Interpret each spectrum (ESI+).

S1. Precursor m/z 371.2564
  371.2558 1.000 C24H35O3+ precursor
  353.2450 0.602 C24H33O2+ loss of H2O
  355.2635 0.251
  157.1007 0.180 C12H13+
  351.2262 0.165
  211.1459 0.163 C16H19+ loss of C8H16O3
  131.0867 0.143
  229.1578 0.143 C16H21O+ loss of C8H14O2
  213.1605 0.122
  273.1856 0.118 C18H25O2+ loss of C6H10O
  145.0998 0.115 C11H13+
  221.1353 0.109
  260.1714 0.104
  185.1301 0.102
  173.1316 0.101 C13H17+ loss of C11H18O3
  147.1168 0.099 C11H15+
  235.1685 0.095 C15H23O2+ loss of C9H12O
  153.0924 0.091
  187.1476 0.091 C14H19+ loss of C10H16O3
  159.1133 0.087
  121.1008 0.085 C9H13+
  271.2007 0.084
Call: Composition C24H35O3+; not identified further. Likely class: Steroids and steroid derivatives. Possibly formed in the source. Observed at 253 s.

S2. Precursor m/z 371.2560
  371.2574 1.000 C24H35O3+ precursor
  353.2461 0.627 C24H33O2+ loss of H2O
  354.2514 0.280
  211.1496 0.247
  341.2493 0.212 C23H33O2+ loss of CH2O
  369.2320 0.205
  159.1175 0.163 C12H15+
  355.2600 0.160
  157.0999 0.147 C12H13+
  247.1620 0.147
  161.1302 0.139
  335.2330 0.137
  79.0557 0.124
  143.0907 0.124
  145.0997 0.117 C11H13+
  185.1306 0.116 C14H17+ loss of C10H18O3
  217.1273 0.113
  351.2256 0.110
  93.0707 0.109 C7H9+
  337.2451 0.109
  161.0956 0.102 C11H13O+
  189.1297 0.101
Call: Composition C24H35O3+; not identified further. Possibly formed in the source. Observed at 248 s.

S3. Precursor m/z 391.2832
  355.2628 1.000 C24H35O2+ loss of 2 H2O
  373.2717 0.632 C24H37O3+ loss of H2O
  389.2686 0.360
  371.2578 0.270
  391.2823 0.214 C24H39O4+ precursor
  356.2686 0.204
  353.2447 0.198
  372.2574 0.101
  159.1160 0.097 C12H15+
  337.2531 0.087 C24H33O+ loss of 3 H2O
  374.2719 0.080
  147.1181 0.078
  161.1322 0.074 C12H17+
  354.2537 0.073
  145.0994 0.067 C11H13+
  247.1697 0.060 C16H23O2+ loss of C8H16O2
  245.1524 0.052 C16H21O2+ loss of C8H18O2
  213.1638 0.047 C16H21+ loss of C8H18O4
  133.0999 0.047 C10H13+
  229.1570 0.043 C16H21O+ loss of C8H18O3
  187.1448 0.042
  185.1323 0.040 C14H17+
Call: Composition C24H39O4+; not identified further. Likely class: Steroids and steroid derivatives. Observed at 281 s.

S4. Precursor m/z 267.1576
  203.1429 1.000 C14H19O+ loss of CH2O2 + H2O
  165.0897 0.250 C10H13O2+ loss of C5H10O2
  231.1371 0.185 C15H19O2+ loss of 2 H2O
  204.1455 0.120
  193.0889 0.097
  249.1484 0.090 C15H21O3+ loss of H2O
  180.1121 0.083
  166.0929 0.053
  137.0575 0.047
  232.1368 0.044
  191.1038 0.041
  175.1488 0.039
  205.1563 0.037
  185.1283 0.035
  221.1618 0.033
  163.1113 0.030
  175.1064 0.026
  161.0960 0.023
  194.0901 0.022
  125.0587 0.021
  203.1060 0.021
  157.0982 0.020
Call: Ion C15H23O4+, likely [M+H]+ of C15H22O4; structure open. Observed at 265 s.

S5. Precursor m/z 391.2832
  355.2626 1.000 C24H35O2+ loss of 2 H2O
  373.2722 0.575 C24H37O3+ loss of H2O
  391.2825 0.245 C24H39O4+ precursor
  356.2647 0.237
  389.2691 0.156
  371.2570 0.139
  337.2528 0.132 C24H33O+ loss of 3 H2O
  353.2441 0.126
  374.2764 0.100
  147.1165 0.070 C11H15+
  159.1166 0.061 C12H15+
  211.1468 0.051 C16H19+ loss of C8H20O4
  199.1476 0.049 C15H19+ loss of C9H20O4
  309.2560 0.047 C23H33+ loss of CH6O4
  133.0999 0.047 C10H13+
  193.1211 0.045 C12H17O2+ loss of C12H22O2
  372.2596 0.044
  213.1628 0.043 C16H21+ loss of C8H18O4
  161.1325 0.042 C12H17+
  245.1509 0.038 C16H21O2+ loss of C8H18O2
  247.1713 0.038
  229.1546 0.034
Call: Level 3: C24H40O5 | [M+H-H2O]+ | cholic acid or isomer | C1(O)CC2CC(O)CCC2(C)C2CC(O)C3(C)C(C(C)CCC(=O)O)CCC3C12. Compound class: Lipids and lipid-like molecules / Steroids and steroid derivatives. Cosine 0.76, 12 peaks. Observed at 279 s.

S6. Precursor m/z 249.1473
  203.1424 1.000 C14H19O+ loss of CH2O2
  231.1366 0.231 C15H19O2+ loss of H2O
  204.1450 0.106
  182.0466 0.091
  163.1123 0.053 C11H15O+ loss of C4H6O2
  232.1412 0.052
  175.1108 0.042 C12H15O+ loss of C3H6O2
  161.0969 0.037
  189.0880 0.027
  135.1143 0.025
  203.9789 0.022
  214.0777 0.022
  145.0966 0.021
  173.0921 0.021
Call: Composition C15H21O3+; not identified further. Observed at 266 s.

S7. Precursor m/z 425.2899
  371.2551 1.000 C24H35O3+ loss of 3 H2O
  389.2651 0.421 C24H37O4+ loss of 2 H2O
  353.2440 0.418 C24H33O2+ loss of H8O4
  405.2614 0.301
  369.2419 0.300
  387.2515 0.242
  423.2687 0.226
  390.2715 0.128
  171.1167 0.120 C13H15+
  351.2343 0.118
  372.2592 0.118
  335.2418 0.102 C17H35O6+ loss of C7H6
  135.1184 0.097
  197.1295 0.088
  313.2359 0.087 C18H33O4+ loss of C6H8O2
  143.0822 0.086
  163.1128 0.086 C11H15O+
  406.2609 0.086
  407.2765 0.083 C24H39O5+ loss of H2O
  181.1239 0.079
  227.1754 0.075
  157.1002 0.071 C12H13+
Call: Ion C24H41O6+, likely [M+H]+ of C24H40O6; structure open. Likely class: Steroids and steroid derivatives. Observed at 272 s.

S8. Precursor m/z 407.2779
  371.2573 1.000 C24H35O3+ loss of 2 H2O
  353.2466 0.596 C24H33O2+ loss of 3 H2O
  354.2487 0.242
  389.2764 0.234
  387.2525 0.195
  407.2802 0.195 C24H39O5+ precursor
  335.2355 0.188 C24H31O+ loss of H8O4
  372.2575 0.179
  369.2421 0.156
  237.1625 0.132
  143.0831 0.116
  271.1651 0.114
  123.0800 0.106 C8H11O+
  149.0957 0.105 C10H13O+
  270.1935 0.102
  173.0955 0.097 C12H13O+
  253.1884 0.096
  317.2215 0.094
  163.1114 0.089 C11H15O+
  339.2147 0.088 C19H31O5+ loss of C5H8
  169.1015 0.080 C13H13+
  159.1151 0.078 C12H15+
Call: Composition C24H39O5+; not identified further. Likely class: Steroids and steroid derivatives. Observed at 248 s.

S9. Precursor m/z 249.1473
  203.1421 1.000 C14H19O+ loss of CH2O2
  231.1372 0.207 C15H19O2+ loss of H2O
  182.0496 0.114
  249.1466 0.112 C15H21O3+ precursor
  204.1453 0.101
  232.1417 0.089
  161.0984 0.060
  134.0513 0.026
  175.1106 0.025
  163.1129 0.024
  157.0976 0.023
  161.1317 0.023
  155.0849 0.022
  119.0848 0.021
  135.0790 0.021
Call: Composition C15H21O3+; not identified further. Observed at 262 s.

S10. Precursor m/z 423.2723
  405.2593 1.000 C24H37O5+ loss of H2O
  369.2381 0.735 C24H33O3+ loss of 3 H2O
  351.2317 0.642 C24H31O2+ loss of H8O4
  423.2749 0.615 C24H39O6+ precursor
  387.2509 0.578 C24H35O4+ loss of 2 H2O
  421.2575 0.299
  406.2702 0.260
  305.2210 0.241
  223.1456 0.209 C17H19+
  403.2455 0.202
  353.2374 0.185
  209.1302 0.181 C16H17+
  211.1504 0.181
  323.2307 0.174
  295.1431 0.163
  213.1280 0.153 C15H17O+
  197.1374 0.148
  149.0953 0.142 C10H13O+
  370.2438 0.139
  341.2408 0.134
  257.1517 0.127
  352.2330 0.121
Call: Composition C24H39O6+; not identified further. Likely class: Steroids and steroid derivatives. Observed at 236 s.
Structure candidates for C24H38O6 [M+H]+, most likely first: CC(CCC(=O)O)C1CCC2C3C(O)CC4CC(O)CCC4(C)C3C(=O)C(O)C12C: 9% | CC(CCC(=O)O)C1CCC2C3C(=O)C(O)C4CC(O)CCC4(C)C3CC(O)C12C: 5% | CC(CCC(=O)O)C1CCC2C3C(O)CC4CC(O)CCC4(C)C3(O)CC(=O)C12C: 5% | other: 81%

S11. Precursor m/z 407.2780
  371.2583 1.000 C24H35O3+ loss of 2 H2O
  353.2473 0.817 C24H33O2+ loss of 3 H2O
  389.2677 0.620 C24H37O4+ loss of H2O
  372.2645 0.317
  390.2716 0.184
  211.1463 0.141 C16H19+ loss of C8H20O5
  147.1166 0.140 C11H15+
  177.1256 0.134 C12H17O+
  145.1005 0.122 C11H13+
  405.2482 0.118
  245.1503 0.117
  119.0863 0.116 C9H11+
  387.2511 0.114
  335.2294 0.109
  369.2372 0.102
  354.2504 0.100
  241.1589 0.092
  389.1692 0.088
  133.1001 0.085 C10H13+
  211.1798 0.082
  153.0857 0.081
  157.0951 0.081
Call: Composition C24H39O5+; not identified further. Likely class: Steroids and steroid derivatives. Observed at 225 s.

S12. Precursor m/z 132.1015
  132.1005 1.000 C6H14NO2+ precursor
  86.0970 0.676 C5H12N+ loss of CH2O2
  120.0232 0.082
  86.0396 0.056
Call: Ion C6H14NO2+, likely [M+H]+ of C6H13NO2; structure open. Likely class: Carboxylic acids and derivatives. Observed at 245 s.
Structure candidates for C6H13NO2 [M+H]+, most likely first: Isoleucine, CCC(C)C(N)C(=O)O: 30% | Leucine, CC(C)CC(N)C(=O)O: 5% | other: 65%

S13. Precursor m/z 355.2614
  355.2610 1.000 C24H35O2+ precursor
  213.1616 0.117 C16H21+ loss of C8H14O2
  159.1152 0.057 C12H15+ loss of C12H20O2
  227.1812 0.056
  353.2404 0.048
  173.1307 0.043 C13H17+ loss of C11H18O2
  185.1319 0.043 C14H17+ loss of C10H18O2
  211.1477 0.041 C16H19+ loss of C8H16O2
  131.0855 0.039 C10H11+
  119.0847 0.038 C9H11+
  145.1007 0.037 C11H13+
  337.2536 0.037 C24H33O+ loss of H2O
  107.0854 0.037 C8H11+
  133.0991 0.036
  147.1173 0.035 C11H15+
  261.1802 0.035
  171.1173 0.031 C13H15+ loss of C11H20O2
  241.1959 0.030 C18H25+ loss of C6H10O2
  247.1691 0.030 C16H23O2+ loss of C8H12
  201.1622 0.027 C15H21+ loss of C9H14O2
  319.2397 0.027 C24H31+ loss of 2 H2O
  199.1455 0.026
Call: Composition C24H35O2+; not identified further. Likely class: Steroids and steroid derivatives. Possibly formed in the source. Observed at 276 s.

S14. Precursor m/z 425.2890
  371.2575 1.000 C24H35O3+ loss of 3 H2O
  353.2475 0.732 C24H33O2+ loss of H8O4
  389.2688 0.646 C24H37O4+ loss of 2 H2O
  387.2540 0.361
  372.2634 0.262
  423.2779 0.188
  185.1303 0.186 C14H17+
  405.2659 0.174
  335.2359 0.163 C24H31O+ loss of H10O5
  390.2683 0.163
  369.2347 0.122
  408.2790 0.117
  159.1214 0.114
  354.2487 0.113
  370.2463 0.113
  161.1300 0.110
  157.1014 0.104 C12H13+
  187.1465 0.096 C14H19+
  325.2537 0.096 C23H33O+ loss of CH8O5
  147.1195 0.090
  175.1126 0.090 C12H15O+
  209.1312 0.083 C16H17+
Call: Ion C24H41O6+, likely [M+H]+ of C24H40O6; structure open. Likely class: Steroids and steroid derivatives. Observed at 271 s.

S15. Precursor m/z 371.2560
  371.2570 1.000 C24H35O3+ precursor
  353.2472 0.841 C24H33O2+ loss of H2O
  355.2615 0.344
  354.2542 0.279
  147.1148 0.217
  335.2357 0.216 C24H31O+ loss of 2 H2O
  145.1008 0.185 C11H13+
  197.1276 0.173
  261.1888 0.160
  369.2456 0.159
  239.1795 0.137 C18H23+ loss of C6H12O3
  198.1436 0.102
  119.0849 0.099 C9H11+
  187.1463 0.096 C14H19+ loss of C10H16O3
  211.1474 0.096 C16H19+ loss of C8H16O3
  333.2122 0.096
  259.1689 0.092 C17H23O2+ loss of C7H12O
  133.1010 0.088 C10H13+
  185.1295 0.088
  337.2531 0.086
  204.0715 0.083
  124.0791 0.082
Call: Composition C24H35O3+; not identified further. Possibly formed in the source. Observed at 252 s.

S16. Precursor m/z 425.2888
  371.2558 1.000 C24H35O3+ loss of 3 H2O
  353.2462 0.708 C24H33O2+ loss of H8O4
  389.2657 0.528 C24H37O4+ loss of 2 H2O
  372.2585 0.265
  407.2773 0.183 C24H39O5+ loss of H2O
  354.2483 0.174
  335.2460 0.132
  145.0995 0.126 C11H13+
  239.1799 0.117
  159.1175 0.105 C12H15+
  227.1785 0.095 C17H23+ loss of C7H18O6
  408.2705 0.089
  157.1026 0.087
  175.1108 0.086 C12H15O+
  351.2278 0.084
  423.2707 0.084
  131.0875 0.080
  369.2369 0.074
  233.1530 0.071 C15H21O2+ loss of C9H20O4
  143.0849 0.070 C11H11+
  195.1220 0.065 C8H19O5+
  212.1473 0.064
Call: Ion C24H41O6+, likely [M+H]+ of C24H40O6; structure open. Likely class: Steroids and steroid derivatives. Observed at 270 s.

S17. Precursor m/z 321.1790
  321.1797 1.000 C17H25N2O4+ precursor
  303.1678 0.505 C17H23N2O3+ loss of H2O
  168.1018 0.401 C9H14NO2+ loss of C8H11NO2
  150.0911 0.269 C9H12NO+ loss of C8H13NO3
  166.0856 0.265 C9H12NO2+ loss of C8H13NO2
  178.0845 0.254 C10H12NO2+ loss of C7H13NO2
  196.0947 0.214 C10H14NO3+ loss of C7H11NO
  293.1875 0.213 C16H25N2O3+ loss of CO
  148.0773 0.212
  319.1609 0.188
  194.0818 0.174 C10H12NO3+ loss of C7H13NO
  126.0936 0.141
  136.0731 0.121
  301.1481 0.118
  304.1703 0.118
  303.1216 0.097
  294.1896 0.078
  83.0860 0.075 C6H11+
  195.0846 0.067
  302.1649 0.062
  167.0870 0.056
  108.0809 0.052 C7H10N+
Call: Ion C17H25N2O4+, likely [M+H]+ of C17H24N2O4; structure open. Observed at 223 s.

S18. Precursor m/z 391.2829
  355.2610 1.000 C24H35O2+ loss of 2 H2O
  373.2724 0.540 C24H37O3+ loss of H2O
  389.2676 0.391
  371.2571 0.333
  356.2641 0.264
  353.2454 0.221
  391.2815 0.193 C24H39O4+ precursor
  374.2752 0.146
  337.2532 0.099 C24H33O+ loss of 3 H2O
  354.2493 0.089
  372.2579 0.081
  245.1513 0.081 C16H21O2+ loss of C8H18O2
  159.1173 0.058 C12H15+
  213.1621 0.054 C16H21+ loss of C8H18O4
  133.0992 0.052
  357.2708 0.044
  173.1313 0.044 C13H17+
  157.1000 0.043 C12H13+
  145.1031 0.042
  227.1410 0.041
  335.2309 0.041
  225.1628 0.040
Call: Composition C24H39O4+; not identified further. Likely class: Steroids and steroid derivatives. Observed at 282 s.

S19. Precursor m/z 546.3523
  546.3521 1.000 C30H48N3O6+ precursor
  156.0755 0.271 C6H10N3O2+
  159.0912 0.078 C10H11N2+
  528.3411 0.053 C30H46N3O5+ loss of H2O
  86.0959 0.044 C5H12N+
  173.1252 0.039
  110.0724 0.038
  544.3177 0.037
  157.0776 0.031
  543.2867 0.029
  185.1649 0.027 C10H21N2O+
  529.3453 0.027
  544.3527 0.027
  229.1505 0.025
  302.1478 0.024 C16H20N3O3+
  120.0804 0.023 C8H10N+
  150.0560 0.023 C8H8NO2+
  543.8046 0.022
  301.1536 0.022 C17H21N2O3+
  171.1131 0.021 C8H15N2O2+
  261.1664 0.020
  497.2410 0.020
Call: Composition C30H48N3O6+; not identified further. Likely class: Steroids and steroid derivatives. Observed at 222 s.

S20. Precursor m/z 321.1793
  321.1786 1.000 C17H25N2O4+ precursor
  168.1017 0.663 C9H14NO2+ loss of C8H11NO2
  303.1690 0.603 C17H23N2O3+ loss of H2O
  150.0911 0.442 C9H12NO+ loss of C8H13NO3
  196.0946 0.419 C10H14NO3+ loss of C7H11NO
  194.0804 0.274 C10H12NO3+ loss of C7H13NO
  166.0853 0.270 C9H12NO2+ loss of C8H13NO2
  178.0847 0.265 C10H12NO2+ loss of C7H13NO2
  148.0749 0.262 C9H10NO+ loss of C8H15NO3
  301.1545 0.252
  319.1610 0.219
  126.0899 0.215 C7H12NO+ loss of C10H13NO3
  293.1832 0.215 C16H25N2O3+ loss of CO
  136.0772 0.209
  304.1718 0.142
  108.0794 0.134 C7H10N+
  275.1739 0.133 C16H23N2O2+ loss of CH2O2
  273.1570 0.112 C16H21N2O2+ loss of CH4O2
  305.1491 0.082 C16H21N2O4+ loss of CH4
  261.1537 0.077
  298.1690 0.067
  221.1555 0.066
Call: Ion C17H25N2O4+, likely [M+H]+ of C17H24N2O4; structure open. Observed at 222 s.

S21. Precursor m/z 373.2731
  355.2618 1.000 C24H35O2+ loss of H2O
  373.2735 0.667 C24H37O3+ precursor
  356.2631 0.222
  371.2561 0.157
  213.1613 0.120 C16H21+ loss of C8H16O3
  353.2431 0.100
  161.1299 0.090
  145.1017 0.073 C11H13+
  231.1716 0.068 C16H23O+ loss of C8H14O2
  147.1180 0.068
  159.1165 0.066 C12H15+
  157.1007 0.059 C12H13+
  133.0996 0.055 C10H13+
  337.2483 0.055
  215.1756 0.054
  247.1671 0.054 C16H23O2+ loss of C8H14O
  227.1756 0.053
  121.1038 0.048
  135.1190 0.048
  183.1187 0.045
  357.2657 0.044
  213.1277 0.043 C15H17O+ loss of C9H20O2
Call: Composition C24H37O3+; not identified further. Likely class: Steroids and steroid derivatives. Observed at 260 s.

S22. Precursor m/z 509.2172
  411.2507 1.000 C24H36NaO4+ loss of H2O4S
  429.2592 0.495 C24H38NaO5+ loss of SO3
  412.2537 0.183
  213.1251 0.110
  509.2125 0.107 C24H38NaO8S+ precursor
  413.2563 0.105
  430.2702 0.087
  373.2741 0.065
  355.2608 0.054 C22H36NaO2+ loss of C2H2O6S
  506.3391 0.054
  119.0875 0.052 C6H15S+
  490.3113 0.052
  353.2606 0.040
  507.3418 0.040
  439.3235 0.038
  411.1931 0.037
  414.2632 0.037
  491.3228 0.037
  135.1164 0.036
  462.2685 0.035
  211.1159 0.034
  425.3261 0.034
Call: Ion C24H38NaO8S+, likely [M+Na]+ of C24H38O8S; structure open. Likely class: Steroids and steroid derivatives. Observed at 271 s.
Structure candidates for C24H38O8S [M+Na]+, most likely first: CC(CCC(=O)O)C1CCC2C3C(O)CC4CC(OS(=O)(=O)O)CCC4(C)C3CC(=O)C12C (in silico): 13% | CC(CCC(=O)O)C1CCC2C3C(OS(=O)(=O)O)CC4CC(=O)CCC4(C)C3CC(O)C12C: 13% | CC(CCC(=O)O)C1CCC2C3C(=O)CC4CC(O)CCC4(C)C3CC(OS(=O)(=O)O)C12C (in silico): 3% | other: 71%

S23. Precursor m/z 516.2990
  480.2768 1.000 C26H42NO5S+ loss of 2 H2O
  462.2641 0.426 C26H40NO4S+ loss of 3 H2O
  481.2800 0.198
  126.0220 0.194 C2H8NO3S+
  498.2927 0.183
  337.2504 0.140 C24H33O+ loss of C2H13NO6S
  463.2693 0.119
  229.1539 0.097
  230.1566 0.074
  482.2794 0.074
  516.3008 0.064 C26H46NO7S+ precursor
  355.2593 0.063 C24H35O2+ loss of C2H11NO5S
  161.1311 0.052
  499.2888 0.041
  319.2407 0.040 C24H31+ loss of C2H15NO7S
  173.1297 0.037
  208.0637 0.034
  314.1405 0.033
  514.3426 0.033
  338.2564 0.033
  145.0983 0.032
  464.2704 0.032
Call: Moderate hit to taurohyocholic acid, CC(CCC(=O)NCCS(=O)(=O)O)C1CCC2C3C(O)C(O)C4CC(O)CCC4(C)C3CCC12C; C26H45NO7S as [M+H]+. The formula is firmer than the structure. (Lipids and lipid-like molecules / Steroids and steroid derivatives). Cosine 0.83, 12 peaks. Observed at 230 s.

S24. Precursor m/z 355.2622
  355.2628 1.000 C24H35O2+ precursor
  213.1624 0.120 C16H21+ loss of C8H14O2
  261.1827 0.081 C17H25O2+ loss of C7H10
  159.1152 0.073 C12H15+ loss of C12H20O2
  353.2432 0.056
  201.1604 0.055
  131.0838 0.053 C10H11+
  145.1025 0.053
  227.1776 0.053 C17H23+ loss of C7H12O2
  241.1919 0.048
  157.0993 0.047
  161.1314 0.042 C12H17+ loss of C12H18O2
  199.1475 0.040 C15H19+ loss of C9H16O2
  245.1529 0.039 C16H21O2+ loss of C8H14
  121.0998 0.037 C9H13+
  214.1642 0.035
  337.2446 0.032
  273.1852 0.031 C18H25O2+ loss of C6H10
  185.1306 0.029 C14H17+ loss of C10H18O2
  81.0711 0.029 C6H9+
  173.1322 0.028 C13H17+ loss of C11H18O2
  180.1003 0.028
Call: Composition C24H35O2+; not identified further. Possibly formed in the source. Observed at 273 s.

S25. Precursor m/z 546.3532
  546.3527 1.000 C30H48N3O6+ precursor
  156.0760 0.415 C6H10N3O2+
  120.0815 0.071 C8H10N+
  528.3416 0.062 C30H46N3O5+ loss of H2O
  110.0729 0.045
  86.0972 0.041 C5H12N+
  544.3367 0.040
  510.3236 0.037
  544.2496 0.034
  527.2443 0.032
  155.0820 0.032 C7H11N2O2+
  499.2570 0.030
  445.2286 0.027 C24H33N2O6+ loss of C6H15N
  159.0919 0.025 C10H11N2+
  543.2776 0.024
  229.1485 0.023
  228.1303 0.022
  481.2447 0.022
  150.0588 0.022
  192.1114 0.022 C10H14N3O+
  500.2842 0.021
  529.3467 0.021
Call: Composition C30H48N3O6+; not identified further. Observed at 223 s.
Structure candidates for C30H47N3O6 [M+H]+, most likely first: His-CA, CC(CCC(=O)NC(Cc1cnc[nH]1)C(=O)O)C1CCC2C3C(O)CC4CC(O)CCC4(C)C3CC(O)C12C: 6% | His-bMCA, CC(CCC(=O)NC(Cc1cnc[nH]1)C(=O)O)C1CCC2C3C(O)C(O)C4CC(O)CCC4(C)C3CCC12C (in silico): 5% | CC(CCC(=O)NC(Cc1cnc[nH]1)C(=O)O)C1CCC2C3C(O)CC4C(O)C(O)CCC4(C)C3CCC12C (in silico): 3% | other: 86%

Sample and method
Species: Mus musculus
MS platform: maXis
Preparation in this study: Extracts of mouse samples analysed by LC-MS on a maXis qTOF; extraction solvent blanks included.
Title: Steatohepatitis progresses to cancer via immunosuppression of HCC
Tags: HCC, NAFLD, NASH
